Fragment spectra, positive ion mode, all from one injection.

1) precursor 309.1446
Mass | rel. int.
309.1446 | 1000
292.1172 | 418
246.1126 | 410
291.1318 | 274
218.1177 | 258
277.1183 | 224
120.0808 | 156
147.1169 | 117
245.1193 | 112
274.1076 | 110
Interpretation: The ion is C15H21N2O5+. Retention time: 231 s.
Peak formulas, by exact mass: m/z 120.0808 C8H10N+; m/z 147.1169 C11H15+; m/z 218.1177 C13H16NO2+ (C2H5NO3 lost); m/z 246.1126 C14H16NO3+ (CH5NO2 lost); m/z 274.1076 C15H16NO4+ (H2O + NH3 lost); m/z 277.1183 C14H17N2O4+ (CH4O lost); m/z 292.1172 C15H18NO5+ (NH3 lost); m/z 309.1446 C15H21N2O5+ precursor

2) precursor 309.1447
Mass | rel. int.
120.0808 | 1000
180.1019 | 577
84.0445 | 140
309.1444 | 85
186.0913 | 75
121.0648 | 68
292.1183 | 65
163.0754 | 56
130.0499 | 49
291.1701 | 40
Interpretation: C15H21N2O5+; most likely C15H20N2O5 as [M+H]+. No structure assigned. Likely class: Carboxylic acids and derivatives. Retention time: 248 s.
Structure candidates for C15H20N2O5 [M+H]+, most likely first: COC(=O)C(Cc1ccccc1)NC(=O)CCC(N)C(=O)O (in silico) 0.23; not listed 0.77
Peak formulas, by exact mass: m/z 84.0445 C4H6NO+; m/z 120.0808 C8H10N+; m/z 121.0648 C8H9O+; m/z 130.0499 C5H8NO3+; m/z 163.0754 C10H11O2+; m/z 180.1019 C10H14NO2+; m/z 186.0913 C12H12NO+; m/z 292.1183 C15H18NO5+ (NH3 lost); m/z 309.1444 C15H21N2O5+ precursor

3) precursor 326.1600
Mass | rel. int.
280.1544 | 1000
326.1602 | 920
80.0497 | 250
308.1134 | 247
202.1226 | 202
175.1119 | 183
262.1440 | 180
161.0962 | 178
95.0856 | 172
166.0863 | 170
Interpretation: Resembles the [M+H]+ spectrum of 3-Pyrrolidineacetic acid, 2-carboxy-4-[(1Z,3E,5R)-5-carboxy-1-methyl-1,3-hexadien-1-yl]-, (2S,3S,4S)- (CC(=CC=CC(C)C(=O)O)C1CNC(C(=O)O)C1CC(=O)O, m/z 312.1442); the precursor differs by +CH2. Formula C16H23NO6, [M+H]+. The formula is firmer than the structure. Retention time: 249 s.
Peak formulas, by exact mass: m/z 80.0497 C5H6N+; m/z 95.0856 C7H11+; m/z 161.0962 C11H13O+; m/z 166.0863 C9H12NO2+; m/z 175.1119 C12H15O+; m/z 202.1226 C13H16NO+; m/z 262.1440 C15H20NO3+ (CH2O2 + H2O lost); m/z 280.1544 C15H22NO4+ (CH2O2 lost); m/z 326.1602 C16H24NO6+ precursor

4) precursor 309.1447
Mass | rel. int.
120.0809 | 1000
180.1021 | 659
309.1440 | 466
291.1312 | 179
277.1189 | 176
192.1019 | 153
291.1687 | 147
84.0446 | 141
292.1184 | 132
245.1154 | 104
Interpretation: The ion is C15H21N2O5+. Likely class: Carboxylic acids and derivatives. Retention time: 253 s.
Peak formulas, by exact mass: m/z 84.0446 C4H6NO+; m/z 120.0809 C8H10N+; m/z 180.1021 C10H14NO2+; m/z 192.1019 C11H14NO2+; m/z 277.1189 C14H17N2O4+ (CH4O lost); m/z 292.1184 C15H18NO5+ (NH3 lost); m/z 309.1440 C15H21N2O5+ precursor

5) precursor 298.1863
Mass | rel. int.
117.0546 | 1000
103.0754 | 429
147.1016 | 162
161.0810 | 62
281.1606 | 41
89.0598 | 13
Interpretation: C12H28NO7+; most likely C12H24O7 as [M+NH4]+. No structure assigned. Likely class: Carboxylic acids and derivatives. Retention time: 254 s.
Structure candidates for C12H24O7 [M+NH4]+, most likely first: COCCOCCOCCOCCOCC(=O)OC 0.43; COCCOCCOCCOCCOC(=O)COC 0.25; not listed 0.32
Peak formulas, by exact mass: m/z 103.0754 C5H11O2+; m/z 117.0546 C5H9O3+; m/z 147.1016 C7H15O3+; m/z 161.0810 C7H13O4+; m/z 281.1606 C12H25O7+ (NH3 lost)

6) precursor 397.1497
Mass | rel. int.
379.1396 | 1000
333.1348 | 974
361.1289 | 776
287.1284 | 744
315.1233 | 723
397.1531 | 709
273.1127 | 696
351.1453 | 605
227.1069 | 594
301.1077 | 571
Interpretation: C19H25O9+; most likely C19H24O9 as [M+H]+. No structure assigned. Retention time: 272 s.
Peak formulas, by exact mass: m/z 227.1069 C15H15O2+; m/z 273.1127 C16H17O4+; m/z 287.1284 C17H19O4+; m/z 301.1077 C17H17O5+ (C2H8O4 lost); m/z 315.1233 C18H19O5+ (CH6O4 lost); m/z 351.1453 C18H23O7+ (CH2O2 lost); m/z 361.1289 C19H21O7+ (2 H2O lost); m/z 379.1396 C19H23O8+ (H2O lost); m/z 397.1531 C19H25O9+ precursor

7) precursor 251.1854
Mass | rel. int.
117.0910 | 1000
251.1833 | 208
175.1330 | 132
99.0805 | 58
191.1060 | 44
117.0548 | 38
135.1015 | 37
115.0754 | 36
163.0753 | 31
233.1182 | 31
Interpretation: C12H27O5+; most likely C12H26O5 as [M+H]+. No structure assigned. Likely class: Organooxygen compounds. Retention time: 274 s.
Peak formulas, by exact mass: m/z 99.0805 C6H11O+; m/z 117.0910 C6H13O2+; m/z 175.1330 C9H19O3+ (C3H8O2 lost); m/z 251.1833 C12H27O5+ precursor

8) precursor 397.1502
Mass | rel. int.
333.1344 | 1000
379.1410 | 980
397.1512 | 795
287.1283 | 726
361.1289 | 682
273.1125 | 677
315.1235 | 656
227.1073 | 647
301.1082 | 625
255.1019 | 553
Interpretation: C19H25O9+; most likely C19H24O9 as [M+H]+. No structure assigned. Retention time: 279 s.
Peak formulas, by exact mass: m/z 227.1073 C15H15O2+; m/z 255.1019 C16H15O3+; m/z 273.1125 C16H17O4+; m/z 287.1283 C17H19O4+; m/z 301.1082 C17H17O5+ (C2H8O4 lost); m/z 315.1235 C18H19O5+ (CH6O4 lost); m/z 333.1344 C18H21O6+ (CH2O2 + H2O lost); m/z 361.1289 C19H21O7+ (2 H2O lost); m/z 397.1512 C19H25O9+ precursor

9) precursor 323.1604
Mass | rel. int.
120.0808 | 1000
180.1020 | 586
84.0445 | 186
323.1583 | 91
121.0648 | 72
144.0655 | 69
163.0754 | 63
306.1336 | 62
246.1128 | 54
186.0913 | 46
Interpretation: C16H23N2O5+; most likely C16H22N2O5 as [M+H]+. No structure assigned. Retention time: 282 s.
Structure candidates for C16H22N2O5 [M+H]+, most likely first: COC(=O)C(N)CCC(=O)NC(Cc1ccccc1)C(=O)OC (in silico) 0.19; not listed 0.81
Peak formulas, by exact mass: m/z 84.0445 C4H6NO+; m/z 120.0808 C8H10N+; m/z 121.0648 C8H9O+; m/z 144.0655 C6H10NO3+; m/z 163.0754 C10H11O2+; m/z 180.1020 C10H14NO2+; m/z 186.0913 C12H12NO+; m/z 246.1128 C14H16NO3+ (C2H7NO2 lost); m/z 306.1336 C16H20NO5+ (NH3 lost); m/z 323.1583 C16H23N2O5+ precursor

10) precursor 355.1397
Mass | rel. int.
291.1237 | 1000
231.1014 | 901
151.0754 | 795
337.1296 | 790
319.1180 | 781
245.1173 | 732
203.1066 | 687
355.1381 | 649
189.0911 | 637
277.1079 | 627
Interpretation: C17H23O8+; most likely C17H22O8 as [M+H]+. No structure assigned. Retention time: 289 s.
Peak formulas, by exact mass: m/z 151.0754 C9H11O2+; m/z 189.0911 C12H13O2+; m/z 203.1066 C13H15O2+; m/z 231.1014 C14H15O3+; m/z 245.1173 C15H17O3+; m/z 277.1079 C15H17O5+ (C2H6O3 lost); m/z 291.1237 C16H19O5+ (CH2O2 + H2O lost); m/z 319.1180 C17H19O6+ (2 H2O lost); m/z 337.1296 C17H21O7+ (H2O lost); m/z 355.1381 C17H23O8+ precursor

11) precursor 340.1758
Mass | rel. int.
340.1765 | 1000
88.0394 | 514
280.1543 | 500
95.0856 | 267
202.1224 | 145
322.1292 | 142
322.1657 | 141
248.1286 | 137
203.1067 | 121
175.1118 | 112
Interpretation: The ion is C17H26NO6+. Likely class: Carboxylic acids and derivatives. Retention time: 289 s.
Peak formulas, by exact mass: m/z 88.0394 C3H6NO2+; m/z 95.0856 C7H11+; m/z 175.1118 C12H15O+; m/z 202.1224 C13H16NO+; m/z 203.1067 C13H15O2+; m/z 248.1286 C14H18NO3+ (C3H8O3 lost); m/z 280.1543 C15H22NO4+ (C2H4O2 lost); m/z 322.1657 C17H24NO5+ (H2O lost); m/z 340.1765 C17H26NO6+ precursor

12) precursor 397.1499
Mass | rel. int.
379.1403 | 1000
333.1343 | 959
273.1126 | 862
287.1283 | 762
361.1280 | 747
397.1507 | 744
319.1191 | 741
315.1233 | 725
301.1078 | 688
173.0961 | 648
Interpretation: C19H25O9+; most likely C19H24O9 as [M+H]+. No structure assigned. Retention time: 291 s.
Peak formulas, by exact mass: m/z 173.0961 C12H13O+; m/z 273.1126 C16H17O4+; m/z 287.1283 C17H19O4+; m/z 301.1078 C17H17O5+ (C2H8O4 lost); m/z 315.1233 C18H19O5+ (CH6O4 lost); m/z 333.1343 C18H21O6+ (CH2O2 + H2O lost); m/z 361.1280 C19H21O7+ (2 H2O lost); m/z 379.1403 C19H23O8+ (H2O lost); m/z 397.1507 C19H25O9+ precursor

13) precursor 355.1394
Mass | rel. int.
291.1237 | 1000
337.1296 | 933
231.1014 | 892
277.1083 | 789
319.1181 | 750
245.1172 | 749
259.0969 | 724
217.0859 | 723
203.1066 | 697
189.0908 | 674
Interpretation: C17H23O8+; most likely C17H22O8 as [M+H]+. No structure assigned. Retention time: 295 s.
Peak formulas, by exact mass: m/z 189.0908 C12H13O2+; m/z 203.1066 C13H15O2+; m/z 217.0859 C13H13O3+; m/z 231.1014 C14H15O3+; m/z 245.1172 C15H17O3+; m/z 259.0969 C15H15O4+ (C2H8O4 lost); m/z 291.1237 C16H19O5+ (CH2O2 + H2O lost); m/z 319.1181 C17H19O6+ (2 H2O lost); m/z 337.1296 C17H21O7+ (H2O lost)

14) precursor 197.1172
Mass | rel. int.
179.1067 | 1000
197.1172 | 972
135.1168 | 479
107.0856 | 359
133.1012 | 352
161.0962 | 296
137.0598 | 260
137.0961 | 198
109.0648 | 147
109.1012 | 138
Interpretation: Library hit: Loliolide; C11H16O3; [M+H]+; C1C(O)CC(C)(C)C2=CC(=O)OC12C. Retention time: 300 s.
Peak formulas, by exact mass: m/z 107.0856 C8H11+ (C3H6O3 lost); m/z 109.0648 C7H9O+ (C4H8O2 lost); m/z 109.1012 C8H13+ (C3H4O3 lost); m/z 133.1012 C10H13+ (CH2O2 + H2O lost); m/z 135.1168 C10H15+ (CH2O3 lost); m/z 137.0598 C8H9O2+ (C3H8O lost); m/z 137.0961 C9H13O+ (C2H4O2 lost); m/z 161.0962 C11H13O+ (2 H2O lost); m/z 179.1067 C11H15O2+ (H2O lost); m/z 197.1172 C11H17O3+ precursor

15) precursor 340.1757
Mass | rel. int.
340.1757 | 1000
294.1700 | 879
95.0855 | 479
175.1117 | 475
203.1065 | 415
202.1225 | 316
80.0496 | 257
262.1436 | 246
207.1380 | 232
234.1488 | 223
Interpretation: C17H26NO6+; most likely C17H25NO6 as [M+H]+. No structure assigned. Retention time: 311 s.
Peak formulas, by exact mass: m/z 80.0496 C5H6N+; m/z 95.0855 C7H11+; m/z 175.1117 C12H15O+; m/z 202.1225 C13H16NO+; m/z 203.1065 C13H15O2+; m/z 207.1380 C13H19O2+; m/z 234.1488 C14H20NO2+; m/z 262.1436 C15H20NO3+ (C2H6O3 lost); m/z 294.1700 C16H24NO4+ (CH2O2 lost); m/z 340.1757 C17H26NO6+ precursor

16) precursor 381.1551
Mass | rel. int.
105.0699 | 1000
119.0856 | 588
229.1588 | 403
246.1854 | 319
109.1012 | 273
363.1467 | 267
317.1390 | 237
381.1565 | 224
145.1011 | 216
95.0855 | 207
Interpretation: C19H25O8+; most likely C19H24O8 as [M+H]+. No structure assigned. Retention time: 313 s.
Peak formulas, by exact mass: m/z 95.0855 C7H11+; m/z 105.0699 C8H9+; m/z 109.1012 C8H13+; m/z 119.0856 C9H11+; m/z 145.1011 C11H13+; m/z 229.1588 C16H21O+; m/z 317.1390 C18H21O5+ (CH2O2 + H2O lost); m/z 381.1565 C19H25O8+ precursor

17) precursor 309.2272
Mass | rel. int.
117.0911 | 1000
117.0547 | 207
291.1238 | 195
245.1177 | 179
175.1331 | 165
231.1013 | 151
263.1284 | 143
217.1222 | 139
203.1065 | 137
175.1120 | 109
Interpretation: C15H33O6+; most likely C15H32O6 as [M+H]+. No structure assigned. Retention time: 322 s.
Peak formulas, by exact mass: m/z 117.0547 C5H9O3+; m/z 117.0911 C6H13O2+; m/z 175.1331 C9H19O3+

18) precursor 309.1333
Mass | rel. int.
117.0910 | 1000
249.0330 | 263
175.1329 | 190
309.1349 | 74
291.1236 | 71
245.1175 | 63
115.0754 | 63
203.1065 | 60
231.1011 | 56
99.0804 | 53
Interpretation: C16H21O6+; most likely C16H20O6 as [M+H]+. No structure assigned. Retention time: 324 s.
Peak formulas, by exact mass: m/z 99.0804 C6H11O+; m/z 115.0754 C6H11O2+; m/z 117.0910 C6H13O2+; m/z 203.1065 C13H15O2+; m/z 231.1011 C14H15O3+ (C2H6O3 lost); m/z 245.1175 C15H17O3+ (CH2O2 + H2O lost); m/z 291.1236 C16H19O5+ (H2O lost); m/z 309.1349 C16H21O6+ precursor

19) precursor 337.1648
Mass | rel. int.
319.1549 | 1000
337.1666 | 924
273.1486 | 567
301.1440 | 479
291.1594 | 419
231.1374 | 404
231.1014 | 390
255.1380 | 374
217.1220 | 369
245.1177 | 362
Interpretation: C18H25O6+; most likely C18H24O6 as [M+H]+. No structure assigned. Retention time: 336 s.
Peak formulas, by exact mass: m/z 217.1220 C14H17O2+; m/z 231.1014 C14H15O3+; m/z 231.1374 C15H19O2+; m/z 245.1177 C15H17O3+ (C3H8O3 lost); m/z 255.1380 C17H19O2+ (CH6O4 lost); m/z 273.1486 C17H21O3+ (CH2O2 + H2O lost); m/z 291.1594 C17H23O4+ (CH2O2 lost); m/z 301.1440 C18H21O4+ (2 H2O lost); m/z 319.1549 C18H23O5+ (H2O lost); m/z 337.1666 C18H25O6+ precursor

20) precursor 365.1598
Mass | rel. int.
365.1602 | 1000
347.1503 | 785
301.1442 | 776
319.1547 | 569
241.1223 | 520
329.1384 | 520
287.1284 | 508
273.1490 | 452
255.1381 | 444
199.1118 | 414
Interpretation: The ion is C19H25O7+. Retention time: 339 s.
Peak formulas, by exact mass: m/z 199.1118 C14H15O+; m/z 241.1223 C16H17O2+; m/z 255.1381 C17H19O2+; m/z 273.1490 C17H21O3+ (C2H4O4 lost); m/z 287.1284 C17H19O4+ (C2H6O3 lost); m/z 301.1442 C18H21O4+ (CH2O2 + H2O lost); m/z 319.1547 C18H23O5+ (CH2O2 lost); m/z 329.1384 C19H21O5+ (2 H2O lost); m/z 347.1503 C19H23O6+ (H2O lost); m/z 365.1602 C19H25O7+ precursor

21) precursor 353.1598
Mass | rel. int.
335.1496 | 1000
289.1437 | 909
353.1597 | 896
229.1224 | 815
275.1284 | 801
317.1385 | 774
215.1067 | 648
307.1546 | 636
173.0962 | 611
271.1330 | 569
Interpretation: C18H25O7+; most likely C18H24O7 as [M+H]+. No structure assigned. Retention time: 343 s.
Peak formulas, by exact mass: m/z 173.0962 C12H13O+; m/z 215.1067 C14H15O2+; m/z 229.1224 C15H17O2+; m/z 271.1330 C17H19O3+ (CH6O4 lost); m/z 275.1284 C16H19O4+ (C2H6O3 lost); m/z 289.1437 C17H21O4+ (CH2O2 + H2O lost); m/z 307.1546 C17H23O5+ (CH2O2 lost); m/z 317.1385 C18H21O5+ (2 H2O lost); m/z 335.1496 C18H23O6+ (H2O lost); m/z 353.1597 C18H25O7+ precursor

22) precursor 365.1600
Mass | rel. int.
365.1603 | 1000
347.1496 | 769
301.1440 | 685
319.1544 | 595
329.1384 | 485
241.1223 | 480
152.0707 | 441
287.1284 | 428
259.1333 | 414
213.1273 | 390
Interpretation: The ion is C19H25O7+. Retention time: 346 s.
Peak formulas, by exact mass: m/z 213.1273 C15H17O+; m/z 241.1223 C16H17O2+; m/z 259.1333 C16H19O3+; m/z 287.1284 C17H19O4+ (C2H6O3 lost); m/z 301.1440 C18H21O4+ (CH2O2 + H2O lost); m/z 319.1544 C18H23O5+ (CH2O2 lost); m/z 329.1384 C19H21O5+ (2 H2O lost); m/z 347.1496 C19H23O6+ (H2O lost); m/z 365.1603 C19H25O7+ precursor

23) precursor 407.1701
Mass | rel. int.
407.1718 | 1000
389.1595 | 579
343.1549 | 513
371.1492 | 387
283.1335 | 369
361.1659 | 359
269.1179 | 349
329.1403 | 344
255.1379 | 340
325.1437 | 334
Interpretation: C21H27O8+; most likely C21H26O8 as [M+H]+. No structure assigned. Retention time: 346 s.
Peak formulas, by exact mass: m/z 255.1379 C17H19O2+; m/z 269.1179 C17H17O3+; m/z 283.1335 C18H19O3+; m/z 325.1437 C20H21O4+ (CH6O4 lost); m/z 343.1549 C20H23O5+ (CH2O2 + H2O lost); m/z 361.1659 C20H25O6+ (CH2O2 lost); m/z 371.1492 C21H23O6+ (2 H2O lost); m/z 389.1595 C21H25O7+ (H2O lost); m/z 407.1718 C21H27O8+ precursor

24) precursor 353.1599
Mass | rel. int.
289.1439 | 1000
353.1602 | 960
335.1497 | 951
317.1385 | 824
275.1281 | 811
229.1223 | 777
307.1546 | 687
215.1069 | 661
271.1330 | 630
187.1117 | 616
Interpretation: C18H25O7+; most likely C18H24O7 as [M+H]+. No structure assigned. Retention time: 349 s.
Peak formulas, by exact mass: m/z 187.1117 C13H15O+; m/z 215.1069 C14H15O2+; m/z 229.1223 C15H17O2+; m/z 271.1330 C17H19O3+ (CH6O4 lost); m/z 275.1281 C16H19O4+ (C2H6O3 lost); m/z 289.1439 C17H21O4+ (CH2O2 + H2O lost); m/z 307.1546 C17H23O5+ (CH2O2 lost); m/z 317.1385 C18H21O5+ (2 H2O lost); m/z 335.1497 C18H23O6+ (H2O lost); m/z 353.1602 C18H25O7+ precursor

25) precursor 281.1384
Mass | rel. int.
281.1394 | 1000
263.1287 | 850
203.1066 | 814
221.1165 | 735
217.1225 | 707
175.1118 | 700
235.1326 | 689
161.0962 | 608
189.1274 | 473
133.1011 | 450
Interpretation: The ion is C15H21O5+. Retention time: 350 s.
Peak formulas, by exact mass: m/z 133.1011 C10H13+; m/z 161.0962 C11H13O+; m/z 175.1118 C12H15O+; m/z 189.1274 C13H17O+ (C2H4O4 lost); m/z 203.1066 C13H15O2+ (C2H6O3 lost); m/z 217.1225 C14H17O2+ (CH2O2 + H2O lost); m/z 221.1165 C13H17O3+ (C2H4O2 lost); m/z 235.1326 C14H19O3+ (CH2O2 lost); m/z 263.1287 C15H19O4+ (H2O lost); m/z 281.1394 C15H21O5+ precursor

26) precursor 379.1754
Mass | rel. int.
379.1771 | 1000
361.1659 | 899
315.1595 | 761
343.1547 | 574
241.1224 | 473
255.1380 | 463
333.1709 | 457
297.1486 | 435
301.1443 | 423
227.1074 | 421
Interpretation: C20H27O7+; most likely C20H26O7 as [M+H]+. No structure assigned. Retention time: 354 s.
Peak formulas, by exact mass: m/z 227.1074 C15H15O2+; m/z 241.1224 C16H17O2+; m/z 255.1380 C17H19O2+; m/z 297.1486 C19H21O3+ (CH6O4 lost); m/z 301.1443 C18H21O4+ (C2H6O3 lost); m/z 315.1595 C19H23O4+ (CH2O2 + H2O lost); m/z 333.1709 C19H25O5+ (CH2O2 lost); m/z 343.1547 C20H23O5+ (2 H2O lost); m/z 361.1659 C20H25O6+ (H2O lost); m/z 379.1771 C20H27O7+ precursor

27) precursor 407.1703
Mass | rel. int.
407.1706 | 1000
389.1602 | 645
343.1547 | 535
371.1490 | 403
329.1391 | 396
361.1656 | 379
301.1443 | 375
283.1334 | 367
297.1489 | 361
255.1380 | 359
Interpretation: The ion is C21H27O8+. Retention time: 354 s.
Peak formulas, by exact mass: m/z 255.1380 C17H19O2+; m/z 283.1334 C18H19O3+; m/z 297.1489 C19H21O3+; m/z 301.1443 C18H21O4+; m/z 329.1391 C19H21O5+ (C2H6O3 lost); m/z 343.1547 C20H23O5+ (CH2O2 + H2O lost); m/z 361.1656 C20H25O6+ (CH2O2 lost); m/z 371.1490 C21H23O6+ (2 H2O lost); m/z 389.1602 C21H25O7+ (H2O lost); m/z 407.1706 C21H27O8+ precursor

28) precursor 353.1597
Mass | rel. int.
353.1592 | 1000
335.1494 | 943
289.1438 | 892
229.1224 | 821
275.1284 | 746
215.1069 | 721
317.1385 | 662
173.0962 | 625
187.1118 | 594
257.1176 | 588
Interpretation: C18H25O7+; most likely C18H24O7 as [M+H]+. No structure assigned. Retention time: 355 s.
Peak formulas, by exact mass: m/z 173.0962 C12H13O+; m/z 187.1118 C13H15O+; m/z 215.1069 C14H15O2+; m/z 229.1224 C15H17O2+; m/z 257.1176 C16H17O3+ (C2H8O4 lost); m/z 275.1284 C16H19O4+ (C2H6O3 lost); m/z 289.1438 C17H21O4+ (CH2O2 + H2O lost); m/z 317.1385 C18H21O5+ (2 H2O lost); m/z 335.1494 C18H23O6+ (H2O lost); m/z 353.1592 C18H25O7+ precursor

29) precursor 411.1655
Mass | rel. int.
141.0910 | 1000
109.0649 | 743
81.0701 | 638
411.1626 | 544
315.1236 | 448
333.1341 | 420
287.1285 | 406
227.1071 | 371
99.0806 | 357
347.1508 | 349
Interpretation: C20H27O9+; most likely C20H26O9 as [M+H]+. No structure assigned. Retention time: 355 s.
Peak formulas, by exact mass: m/z 81.0701 C6H9+; m/z 99.0806 C6H11O+; m/z 109.0649 C7H9O+; m/z 141.0910 C8H13O2+; m/z 227.1071 C15H15O2+; m/z 287.1285 C17H19O4+; m/z 315.1236 C18H19O5+ (C2H8O4 lost); m/z 333.1341 C18H21O6+ (C2H6O3 lost); m/z 411.1626 C20H27O9+ precursor

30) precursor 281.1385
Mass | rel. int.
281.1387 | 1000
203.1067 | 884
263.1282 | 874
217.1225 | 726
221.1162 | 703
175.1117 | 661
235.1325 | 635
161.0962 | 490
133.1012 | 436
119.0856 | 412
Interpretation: The ion is C15H21O5+. Retention time: 356 s.
Peak formulas, by exact mass: m/z 119.0856 C9H11+; m/z 133.1012 C10H13+; m/z 161.0962 C11H13O+; m/z 175.1117 C12H15O+; m/z 203.1067 C13H15O2+ (C2H6O3 lost); m/z 217.1225 C14H17O2+ (CH2O2 + H2O lost); m/z 235.1325 C14H19O3+ (CH2O2 lost); m/z 263.1282 C15H19O4+ (H2O lost); m/z 281.1387 C15H21O5+ precursor

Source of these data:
Source given for the study: environmental samples
MS platform: Q Exactive
Study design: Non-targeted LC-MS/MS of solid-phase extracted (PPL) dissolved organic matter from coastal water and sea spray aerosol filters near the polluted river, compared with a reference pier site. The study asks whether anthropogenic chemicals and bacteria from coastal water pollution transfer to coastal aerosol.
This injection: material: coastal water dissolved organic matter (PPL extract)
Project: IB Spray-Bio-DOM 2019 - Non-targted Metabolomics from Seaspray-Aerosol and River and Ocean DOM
